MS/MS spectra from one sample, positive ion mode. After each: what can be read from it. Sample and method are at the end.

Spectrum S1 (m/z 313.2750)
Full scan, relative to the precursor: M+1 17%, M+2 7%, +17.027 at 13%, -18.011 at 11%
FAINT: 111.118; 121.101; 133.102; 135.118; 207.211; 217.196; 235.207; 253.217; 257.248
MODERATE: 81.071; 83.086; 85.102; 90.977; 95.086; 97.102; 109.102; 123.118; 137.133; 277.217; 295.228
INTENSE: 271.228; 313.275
Composition C19H37O3+; not identified further. Possibly formed in the source. tR 6.1 min. Energy setting: 25.
Peak assignments: m/z 81.071 C6H9+; m/z 83.086 C6H11+; m/z 85.102 C6H13+; m/z 95.086 C7H11+; m/z 97.102 C7H13+; m/z 109.102 C8H13+; m/z 111.118 C8H15+; m/z 121.101 C9H13+ (C10H24O3 lost); m/z 123.118 C9H15+ (C10H22O3 lost); m/z 133.102 C10H13+ (C9H24O3 lost); m/z 135.118 C10H15+ (C9H22O3 lost); m/z 137.133 C10H17+ (C9H20O3 lost); m/z 217.196 C16H25+ (C3H12O3 lost); m/z 235.207 C16H27O+ (C3H10O2 lost); m/z 253.217 C16H29O2+ (C3H8O lost); m/z 271.228 C16H31O3+ (C3H6 lost); m/z 313.275 precursor

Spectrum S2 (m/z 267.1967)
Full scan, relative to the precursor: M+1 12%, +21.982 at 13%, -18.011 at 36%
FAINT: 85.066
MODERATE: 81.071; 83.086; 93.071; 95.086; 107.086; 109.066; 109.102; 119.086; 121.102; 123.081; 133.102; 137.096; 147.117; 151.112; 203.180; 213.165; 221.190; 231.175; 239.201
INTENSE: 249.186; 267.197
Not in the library, but it fragments like FA 18:2;O offset by -30.0470 = -C2H6. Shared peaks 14, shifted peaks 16. Likely C16H26O3, observed as [M+H]+. The scaffold is a hypothesis. tR 7.3 min. Energy setting: 25.
Peak assignments: m/z 81.071 C6H9+ (C10H18O3 lost); m/z 83.086 C6H11+ (C10H16O3 lost); m/z 93.071 C7H9+ (C9H18O3 lost); m/z 95.086 C7H11+ (C9H16O3 lost); m/z 107.086 C8H11+ (C8H16O3 lost); m/z 109.066 C7H9O+ (C9H18O2 lost); m/z 109.102 C8H13+ (C8H14O3 lost); m/z 119.086 C9H11+ (C7H16O3 lost); m/z 121.102 C9H13+ (C7H14O3 lost); m/z 123.081 C8H11O+ (C8H16O2 lost); m/z 133.102 C10H13+ (C6H14O3 lost); m/z 137.096 C9H13O+ (C7H14O2 lost); m/z 151.112 C10H15O+ (C6H12O2 lost); m/z 213.165 C16H21+ (3 H2O lost); m/z 249.186 C16H25O2+ (H2O lost); m/z 267.197 precursor

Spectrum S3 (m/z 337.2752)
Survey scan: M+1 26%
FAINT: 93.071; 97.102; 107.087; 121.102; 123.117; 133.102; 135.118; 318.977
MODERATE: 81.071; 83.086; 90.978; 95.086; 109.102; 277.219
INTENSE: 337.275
Composition C21H37O3+; not identified further. tR 6.8 min. Energy setting: 25.
Peak assignments: m/z 81.071 C6H9+; m/z 83.086 C6H11+; m/z 93.071 C7H9+; m/z 95.086 C7H11+; m/z 97.102 C7H13+; m/z 107.087 C8H11+; m/z 109.102 C8H13+; m/z 121.102 C9H13+; m/z 123.117 C9H15+; m/z 133.102 C10H13+; m/z 135.118 C10H15+; m/z 277.219 C18H29O2+ (C3H8O lost); m/z 337.275 precursor

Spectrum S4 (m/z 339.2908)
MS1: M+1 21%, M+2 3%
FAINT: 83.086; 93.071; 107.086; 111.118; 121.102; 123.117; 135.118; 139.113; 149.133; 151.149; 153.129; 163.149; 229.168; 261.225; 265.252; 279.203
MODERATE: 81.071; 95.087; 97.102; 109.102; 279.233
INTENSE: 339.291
Composition C21H39O3+; not identified further. Possibly formed in the source. tR 7.3 min. Energy setting: 25.
Peak assignments: m/z 81.071 C6H9+; m/z 83.086 C6H11+; m/z 93.071 C7H9+; m/z 95.087 C7H11+; m/z 97.102 C7H13+; m/z 107.086 C8H11+; m/z 109.102 C8H13+; m/z 111.118 C8H15+; m/z 121.102 C9H13+; m/z 123.117 C9H15+; m/z 135.118 C10H15+; m/z 139.113 C9H15O+; m/z 149.133 C11H17+ (C10H22O3 lost); m/z 151.149 C11H19+ (C10H20O3 lost); m/z 153.129 C10H17O+ (C11H22O2 lost); m/z 163.149 C12H19+ (C9H20O3 lost); m/z 279.233 C18H31O2+ (C3H8O lost); m/z 339.291 precursor

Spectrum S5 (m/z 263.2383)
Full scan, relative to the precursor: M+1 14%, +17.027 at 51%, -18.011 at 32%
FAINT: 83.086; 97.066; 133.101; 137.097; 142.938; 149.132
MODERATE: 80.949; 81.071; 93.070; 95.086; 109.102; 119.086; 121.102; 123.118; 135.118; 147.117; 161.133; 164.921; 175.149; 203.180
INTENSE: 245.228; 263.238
Composition C18H31O+; not identified further. Likely class: Fatty Acyls. tR 5.0 min. Energy setting: 25.
Peak assignments: m/z 81.071 C6H9+ (C12H22O lost); m/z 83.086 C6H11+ (C12H20O lost); m/z 93.070 C7H9+ (C11H22O lost); m/z 95.086 C7H11+ (C11H20O lost); m/z 97.066 C6H9O+ (C12H22 lost); m/z 109.102 C8H13+ (C10H18O lost); m/z 119.086 C9H11+ (C9H20O lost); m/z 121.102 C9H13+ (C9H18O lost); m/z 123.118 C9H15+ (C9H16O lost); m/z 133.101 C10H13+ (C8H18O lost); m/z 135.118 C10H15+ (C8H16O lost); m/z 137.097 C9H13O+ (C9H18 lost); m/z 147.117 C11H15+ (C7H16O lost); m/z 161.133 C12H17+ (C6H14O lost); m/z 175.149 C13H19+ (C5H12O lost); m/z 203.180 C15H23+ (C3H8O lost); m/z 245.228 C18H29+ (H2O lost); m/z 263.238 precursor

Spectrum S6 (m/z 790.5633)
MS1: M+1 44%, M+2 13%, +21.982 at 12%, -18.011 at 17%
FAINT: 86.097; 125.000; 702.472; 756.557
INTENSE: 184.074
Likely formula C42H80NO10P ([M+H]+, ion C42H81NO10P+). tR 6.0 min. Energy setting: 25.
Peak assignments: m/z 86.097 C5H12N+; m/z 184.074 C5H15NO4P+

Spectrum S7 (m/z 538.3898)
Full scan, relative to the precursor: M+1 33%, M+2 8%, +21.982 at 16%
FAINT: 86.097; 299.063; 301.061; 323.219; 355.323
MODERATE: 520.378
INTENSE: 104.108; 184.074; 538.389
LPC 19:0, C27H56NO7P, [M+H]+; lysophosphatidylcholine by its class-specific fragments. tR 3.6 min. Energy setting: 25.
Peak assignments: m/z 86.097 C5H12N+; m/z 104.108 C5H14NO+; m/z 184.074 C5H15NO4P+; m/z 538.389 precursor

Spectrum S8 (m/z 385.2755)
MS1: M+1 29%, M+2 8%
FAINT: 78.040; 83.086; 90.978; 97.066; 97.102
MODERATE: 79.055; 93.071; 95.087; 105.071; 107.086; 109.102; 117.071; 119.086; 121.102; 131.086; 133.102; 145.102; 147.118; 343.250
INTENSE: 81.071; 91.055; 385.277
Composition C25H37O3+; not identified further. Possibly formed in the source. tR 7.2 min. Energy setting: 25.
Peak assignments: m/z 79.055 C6H7+; m/z 81.071 C6H9+; m/z 83.086 C6H11+; m/z 91.055 C7H7+; m/z 93.071 C7H9+; m/z 95.087 C7H11+; m/z 97.066 C6H9O+; m/z 97.102 C7H13+; m/z 105.071 C8H9+; m/z 107.086 C8H11+; m/z 109.102 C8H13+; m/z 117.071 C9H9+; m/z 119.086 C9H11+; m/z 121.102 C9H13+; m/z 131.086 C10H11+; m/z 133.102 C10H13+; m/z 145.102 C11H13+; m/z 147.118 C11H15+; m/z 385.277 precursor

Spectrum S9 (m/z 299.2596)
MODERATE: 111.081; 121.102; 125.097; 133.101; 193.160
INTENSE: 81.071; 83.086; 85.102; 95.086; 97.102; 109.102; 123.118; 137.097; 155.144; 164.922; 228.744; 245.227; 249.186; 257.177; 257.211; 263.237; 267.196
Composition C18H35O3+; not identified further. tR 3.8 min. Energy setting: 25.
Structure candidates for C18H34O3 [M+H]+, most likely first: FA 18:1+1O, CCCCCCCCC1OC1CCCCCCCC(=O)O (0.30); 12-Oxooctadecanoic acid, CCCCCCC(=O)CCCCCCCCCCC(=O)O (0.05); other (0.65)
Peak assignments: m/z 81.071 C6H9+; m/z 83.086 C6H11+; m/z 85.102 C6H13+; m/z 95.086 C7H11+; m/z 97.102 C7H13+; m/z 109.102 C8H13+ (C10H22O3 lost); m/z 111.081 C7H11O+ (C11H24O2 lost); m/z 121.102 C9H13+ (C9H22O3 lost); m/z 123.118 C9H15+ (C9H20O3 lost); m/z 125.097 C8H13O+ (C10H22O2 lost); m/z 133.101 C10H13+ (C8H22O3 lost); m/z 137.097 C9H13O+ (C9H22O2 lost); m/z 155.144 C10H19O+ (C8H16O2 lost); m/z 245.227 C18H29+ (3 H2O lost)

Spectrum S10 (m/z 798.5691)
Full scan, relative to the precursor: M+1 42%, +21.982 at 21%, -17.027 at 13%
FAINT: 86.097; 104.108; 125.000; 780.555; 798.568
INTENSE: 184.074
Lipid PC 36:4;O (C44H80NO9P, [M+H]+); chains and positions are not fixed. tR 7.2 min. Energy setting: 25.
Peak assignments: m/z 86.097 C5H12N+; m/z 184.074 C5H15NO4P+; m/z 798.568 precursor

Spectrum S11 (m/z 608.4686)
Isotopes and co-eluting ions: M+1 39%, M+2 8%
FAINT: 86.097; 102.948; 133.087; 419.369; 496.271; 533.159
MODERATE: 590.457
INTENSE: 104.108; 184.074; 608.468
LPC 24:0, C32H66NO7P, [M+H]+; lysophosphatidylcholine by its class-specific fragments. tR 7.3 min. Energy setting: 25.
Peak assignments: m/z 86.097 C5H12N+; m/z 104.108 C5H14NO+; m/z 184.074 C5H15NO4P+; m/z 590.457 C32H65NO6P+ (H2O lost); m/z 608.468 precursor

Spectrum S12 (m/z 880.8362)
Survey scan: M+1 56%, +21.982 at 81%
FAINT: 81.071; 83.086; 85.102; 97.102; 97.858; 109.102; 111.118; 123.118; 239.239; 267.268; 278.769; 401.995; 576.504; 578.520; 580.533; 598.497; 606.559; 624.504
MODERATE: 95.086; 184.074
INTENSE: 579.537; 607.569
triacylglycerol; TG 52:0; C55H106O6; [M+NH4]+. Sum composition; the individual chains are not resolved. tR 7.5 min. Energy setting: 25.
Peak assignments: m/z 81.071 C6H9+; m/z 83.086 C6H11+; m/z 85.102 C6H13+; m/z 95.086 C7H11+; m/z 109.102 C8H13+; m/z 123.118 C9H15+; m/z 607.569 C39H75O4+

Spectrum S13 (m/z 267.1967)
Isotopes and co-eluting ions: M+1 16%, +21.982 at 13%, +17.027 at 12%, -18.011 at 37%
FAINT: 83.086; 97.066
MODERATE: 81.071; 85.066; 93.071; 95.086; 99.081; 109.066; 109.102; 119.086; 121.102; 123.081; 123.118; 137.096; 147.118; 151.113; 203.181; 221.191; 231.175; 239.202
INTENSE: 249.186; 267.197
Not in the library, but it fragments like FA 18:2;O offset by -30.0470 = -C2H6. (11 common, 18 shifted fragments) Formula C16H26O3, [M+H]+. The scaffold is a hypothesis. tR 6.1 min. Energy setting: 25.
Peak assignments: m/z 81.071 C6H9+ (C10H18O3 lost); m/z 83.086 C6H11+ (C10H16O3 lost); m/z 93.071 C7H9+ (C9H18O3 lost); m/z 95.086 C7H11+ (C9H16O3 lost); m/z 97.066 C6H9O+ (C10H18O2 lost); m/z 99.081 C6H11O+ (C10H16O2 lost); m/z 109.066 C7H9O+ (C9H18O2 lost); m/z 109.102 C8H13+ (C8H14O3 lost); m/z 119.086 C9H11+ (C7H16O3 lost); m/z 121.102 C9H13+ (C7H14O3 lost); m/z 123.081 C8H11O+ (C8H16O2 lost); m/z 123.118 C9H15+ (C7H12O3 lost); m/z 137.096 C9H13O+ (C7H14O2 lost); m/z 147.118 C11H15+ (C5H12O3 lost); m/z 151.113 C10H15O+ (C6H12O2 lost); m/z 203.181 C15H23+ (CH2O2 + H2O lost); m/z 221.191 C15H25O+ (CH2O2 lost); m/z 231.175 C16H23O+ (2 H2O lost); m/z 249.186 C16H25O2+ (H2O lost); m/z 267.197 precursor

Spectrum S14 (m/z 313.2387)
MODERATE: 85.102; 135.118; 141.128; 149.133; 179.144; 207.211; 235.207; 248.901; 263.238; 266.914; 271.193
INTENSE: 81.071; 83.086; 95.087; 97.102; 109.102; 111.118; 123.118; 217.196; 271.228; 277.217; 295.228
Composition C18H33O4+; not identified further. tR 3.4 min. Energy setting: 25.
Peak assignments: m/z 81.071 C6H9+; m/z 83.086 C6H11+; m/z 85.102 C6H13+; m/z 95.087 C7H11+; m/z 97.102 C7H13+; m/z 109.102 C8H13+; m/z 111.118 C8H15+; m/z 123.118 C9H15+ (C9H18O4 lost); m/z 135.118 C10H15+ (C8H18O4 lost); m/z 141.128 C9H17O+ (C9H16O3 lost); m/z 149.133 C11H17+ (C7H16O4 lost); m/z 179.144 C12H19O+ (C6H14O3 lost); m/z 217.196 C16H25+ (C2H8O4 lost); m/z 235.207 C16H27O+ (C2H6O3 lost); m/z 271.193 C15H27O4+ (C3H6 lost); m/z 271.228 C16H31O3+ (C2H2O lost); m/z 295.228 C18H31O3+ (H2O lost)

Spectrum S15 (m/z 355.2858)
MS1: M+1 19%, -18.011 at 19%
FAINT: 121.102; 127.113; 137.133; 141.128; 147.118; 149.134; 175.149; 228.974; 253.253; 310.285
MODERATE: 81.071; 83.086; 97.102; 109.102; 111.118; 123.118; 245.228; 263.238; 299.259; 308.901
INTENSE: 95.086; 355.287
Composition C21H39O4+; not identified further. Possibly formed in the source. tR 5.6 min. Energy setting: 25.
Peak assignments: m/z 81.071 C6H9+; m/z 83.086 C6H11+; m/z 95.086 C7H11+; m/z 97.102 C7H13+; m/z 109.102 C8H13+; m/z 111.118 C8H15+; m/z 121.102 C9H13+; m/z 123.118 C9H15+; m/z 127.113 C8H15O+; m/z 137.133 C10H17+; m/z 141.128 C9H17O+; m/z 147.118 C11H15+; m/z 149.134 C11H17+; m/z 175.149 C13H19+ (C8H20O4 lost); m/z 245.228 C18H29+ (C3H10O4 lost); m/z 263.238 C18H31O+ (C3H8O3 lost); m/z 299.259 C18H35O3+ (C3H4O lost); m/z 355.287 precursor

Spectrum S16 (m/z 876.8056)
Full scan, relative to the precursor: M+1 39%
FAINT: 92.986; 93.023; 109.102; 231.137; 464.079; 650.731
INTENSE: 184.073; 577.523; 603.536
Level 3: TG 52:2 | C55H102O6 | [M+NH4]+. tR 5.5 min. Energy setting: 25.
Peak assignments: m/z 109.102 C8H13+; m/z 577.523 C37H69O4+

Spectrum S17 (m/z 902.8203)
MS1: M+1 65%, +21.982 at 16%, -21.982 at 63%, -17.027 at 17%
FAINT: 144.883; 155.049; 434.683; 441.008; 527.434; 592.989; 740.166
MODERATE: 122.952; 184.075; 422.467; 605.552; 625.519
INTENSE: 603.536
[M+NH4]+ of TG 54:3, C57H104O6 (rule-based lipid annotation). Sum composition; the individual chains are not resolved. tR 7.5 min. Energy setting: 25.
Peak assignments: m/z 527.434 C31H59O6+

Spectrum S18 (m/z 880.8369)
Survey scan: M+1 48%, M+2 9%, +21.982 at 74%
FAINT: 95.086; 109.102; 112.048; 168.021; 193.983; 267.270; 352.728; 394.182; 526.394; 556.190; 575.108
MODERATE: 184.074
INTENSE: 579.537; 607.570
[M+NH4]+ of TG 52:0, C55H106O6 (rule-based lipid annotation). tR 6.5 min. Energy setting: 25.
Peak assignments: m/z 95.086 C7H11+; m/z 267.270 C18H35O+; m/z 607.570 C39H75O4+

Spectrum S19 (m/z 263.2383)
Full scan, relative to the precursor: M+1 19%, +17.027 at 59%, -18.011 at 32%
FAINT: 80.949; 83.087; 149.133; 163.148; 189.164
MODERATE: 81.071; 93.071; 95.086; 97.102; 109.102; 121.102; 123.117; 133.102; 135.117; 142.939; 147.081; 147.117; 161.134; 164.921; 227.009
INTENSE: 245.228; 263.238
Composition C18H31O+; not identified further. tR 4.4 min. Energy setting: 25.
Peak assignments: m/z 81.071 C6H9+ (C12H22O lost); m/z 83.087 C6H11+ (C12H20O lost); m/z 93.071 C7H9+ (C11H22O lost); m/z 95.086 C7H11+ (C11H20O lost); m/z 97.102 C7H13+ (C11H18O lost); m/z 109.102 C8H13+ (C10H18O lost); m/z 121.102 C9H13+ (C9H18O lost); m/z 123.117 C9H15+ (C9H16O lost); m/z 133.102 C10H13+ (C8H18O lost); m/z 135.117 C10H15+ (C8H16O lost); m/z 147.117 C11H15+ (C7H16O lost); m/z 149.133 C11H17+ (C7H14O lost); m/z 161.134 C12H17+ (C6H14O lost); m/z 189.164 C14H21+ (C4H10O lost); m/z 245.228 C18H29+ (H2O lost); m/z 263.238 precursor

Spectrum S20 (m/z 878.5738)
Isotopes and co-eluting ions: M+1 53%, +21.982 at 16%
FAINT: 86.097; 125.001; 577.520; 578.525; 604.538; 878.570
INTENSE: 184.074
Lipid: PC 44:12 (C52H80NO8P, [M+H]+). tR 7.3 min. Energy setting: 25.
Peak assignments: m/z 86.097 C5H12N+; m/z 184.074 C5H15NO4P+; m/z 878.570 precursor

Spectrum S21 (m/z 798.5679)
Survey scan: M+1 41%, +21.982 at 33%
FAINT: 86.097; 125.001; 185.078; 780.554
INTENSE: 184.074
Lipid PC 36:4;O (C44H80NO9P, [M+H]+); chains and positions are not fixed. tR 6.1 min. Energy setting: 25.
Peak assignments: m/z 86.097 C5H12N+; m/z 184.074 C5H15NO4P+

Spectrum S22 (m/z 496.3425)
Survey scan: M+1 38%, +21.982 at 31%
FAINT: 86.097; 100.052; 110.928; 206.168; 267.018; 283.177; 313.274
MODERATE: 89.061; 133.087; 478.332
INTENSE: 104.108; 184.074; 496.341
[M+H]+ of LPC 16:0, C24H50NO7P (rule-based lipid annotation). tR 4.7 min. Energy setting: 25.
Peak assignments: m/z 86.097 C5H12N+; m/z 104.108 C5H14NO+; m/z 184.074 C5H15NO4P+; m/z 478.332 C24H49NO6P+ (H2O lost); m/z 496.341 precursor

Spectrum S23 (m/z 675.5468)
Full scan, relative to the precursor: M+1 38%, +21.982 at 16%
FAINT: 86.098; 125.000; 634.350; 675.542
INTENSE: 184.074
Likely formula C37H75N2O6P ([M+H]+, ion C37H76N2O6P+). tR 7.6 min. Energy setting: 25.
Peak assignments: m/z 184.074 C5H15NO4P+; m/z 675.542 precursor

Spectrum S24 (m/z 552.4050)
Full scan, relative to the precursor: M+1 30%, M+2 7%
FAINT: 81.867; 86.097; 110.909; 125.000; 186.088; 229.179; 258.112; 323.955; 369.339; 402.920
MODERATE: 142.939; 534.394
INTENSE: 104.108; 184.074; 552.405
Fragments are those of a lysophosphatidylcholine. Mass fits LPC 20:0, C28H58NO7P, as [M+H]+. tR 4.3 min. Energy setting: 25.
Peak assignments: m/z 86.097 C5H12N+; m/z 104.108 C5H14NO+; m/z 184.074 C5H15NO4P+; m/z 534.394 C28H57NO6P+ (H2O lost); m/z 552.405 precursor

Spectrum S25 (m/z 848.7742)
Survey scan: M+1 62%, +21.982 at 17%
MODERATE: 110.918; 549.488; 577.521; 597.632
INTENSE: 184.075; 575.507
Lipid: TG 50:2 (C53H98O6, [M+NH4]+). tR 6.6 min. Energy setting: 25.
Peak assignments: m/z 575.507 C37H67O4+

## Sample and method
Sample origin: Mus musculus
Acquired on: Thermo Q Exactive Plus Orbitrap
Study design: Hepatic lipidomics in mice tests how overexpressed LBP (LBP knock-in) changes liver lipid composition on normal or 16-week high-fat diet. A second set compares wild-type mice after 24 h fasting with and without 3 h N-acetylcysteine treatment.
Sample metadata: time: 16 weeks; treatment: high-fat diet; material: liver; genotype: wild type; method: positive mode, reversed phase C18
Study: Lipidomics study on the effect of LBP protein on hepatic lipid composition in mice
